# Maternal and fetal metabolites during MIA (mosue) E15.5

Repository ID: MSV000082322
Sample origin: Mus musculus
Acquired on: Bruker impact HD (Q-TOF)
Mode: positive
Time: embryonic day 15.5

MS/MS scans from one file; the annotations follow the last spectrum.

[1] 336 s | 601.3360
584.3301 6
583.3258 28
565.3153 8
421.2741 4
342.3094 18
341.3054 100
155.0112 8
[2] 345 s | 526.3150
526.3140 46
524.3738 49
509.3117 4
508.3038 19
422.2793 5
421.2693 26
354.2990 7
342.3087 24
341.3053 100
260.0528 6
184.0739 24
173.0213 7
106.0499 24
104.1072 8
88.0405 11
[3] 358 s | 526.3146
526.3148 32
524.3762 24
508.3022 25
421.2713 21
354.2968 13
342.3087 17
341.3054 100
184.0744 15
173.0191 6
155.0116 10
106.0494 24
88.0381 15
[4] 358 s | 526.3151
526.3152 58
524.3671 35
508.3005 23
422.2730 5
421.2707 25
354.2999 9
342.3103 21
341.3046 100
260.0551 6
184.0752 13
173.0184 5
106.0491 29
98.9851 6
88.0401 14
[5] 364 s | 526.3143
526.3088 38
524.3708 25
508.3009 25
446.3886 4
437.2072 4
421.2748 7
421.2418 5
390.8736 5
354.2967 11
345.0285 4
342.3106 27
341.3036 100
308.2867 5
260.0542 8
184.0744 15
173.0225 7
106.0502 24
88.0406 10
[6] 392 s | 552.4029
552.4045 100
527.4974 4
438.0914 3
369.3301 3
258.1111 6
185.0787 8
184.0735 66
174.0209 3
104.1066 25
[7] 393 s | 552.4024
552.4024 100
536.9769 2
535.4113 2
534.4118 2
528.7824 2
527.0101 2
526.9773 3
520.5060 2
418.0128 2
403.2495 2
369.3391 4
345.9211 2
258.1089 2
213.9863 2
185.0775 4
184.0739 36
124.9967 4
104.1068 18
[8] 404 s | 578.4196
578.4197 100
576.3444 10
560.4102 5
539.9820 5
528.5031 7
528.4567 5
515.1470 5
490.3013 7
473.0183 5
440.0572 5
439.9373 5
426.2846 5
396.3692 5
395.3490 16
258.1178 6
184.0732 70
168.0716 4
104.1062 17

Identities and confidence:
1 (601.3360): [M+H]+ of LPI 18:0, C27H53O12P.
Assigned peaks: 583.3258 C27H52O11P+; 341.3054 C21H41O3+
2 (526.3150): [M+H]+ of LPS 18:0, C24H48NO9P.
Assigned peaks: 526.3140 precursor; 508.3038 C24H47NO8P+; 421.2693 C21H42O6P+; 354.2990 C21H40NO3+; 341.3053 C21H41O3+; 184.0739 C12H10NO+; 173.0213 C3H10O6P+; 106.0499 C3H8NO3+; 104.1072 C5H14NO+
3 (526.3146): [M+H]+ of LPS 18:0, C24H48NO9P.
Assigned peaks: 526.3148 precursor; 508.3022 C24H47NO8P+; 421.2713 C21H42O6P+; 354.2968 C21H40NO3+; 341.3054 C21H41O3+; 184.0744 C12H10NO+; 173.0191 C3H10O6P+; 106.0494 C3H8NO3+; 88.0381 C3H6NO2+
4 (526.3151): [M+H]+ of LPS 18:0, C24H48NO9P.
Assigned peaks: 526.3152 precursor; 508.3005 C24H47NO8P+; 421.2707 C21H42O6P+; 354.2999 C21H40NO3+; 341.3046 C21H41O3+; 184.0752 C12H10NO+; 106.0491 C3H8NO3+
5 (526.3143): [M+H]+ of LPS 18:0, C24H48NO9P.
Assigned peaks: 526.3088 precursor; 508.3009 C24H47NO8P+; 354.2967 C21H40NO3+; 341.3036 C21H41O3+; 184.0744 C12H10NO+; 106.0502 C3H8NO3+
6 (552.4029): [M+H]+ of LPC 20:0, C28H58NO7P (rule-based lipid annotation).
Assigned peaks: 552.4045 precursor; 184.0735 C5H15NO4P+; 104.1066 C5H14NO+
7 (552.4024): LPC 20:0, C28H58NO7P, [M+H]+; lysophosphatidylcholine by its class-specific fragments.
Assigned peaks: 552.4024 precursor; 258.1089 C8H21NO6P+; 184.0739 C12H10NO+; 104.1068 C5H14NO+
8 (578.4196): Level 3: LPC 22:1 | C30H60NO7P | [M+H]+.
Assigned peaks: 578.4197 precursor; 395.3490 C25H47O3+; 184.0732 C5H15NO4P+; 104.1062 C5H14NO+
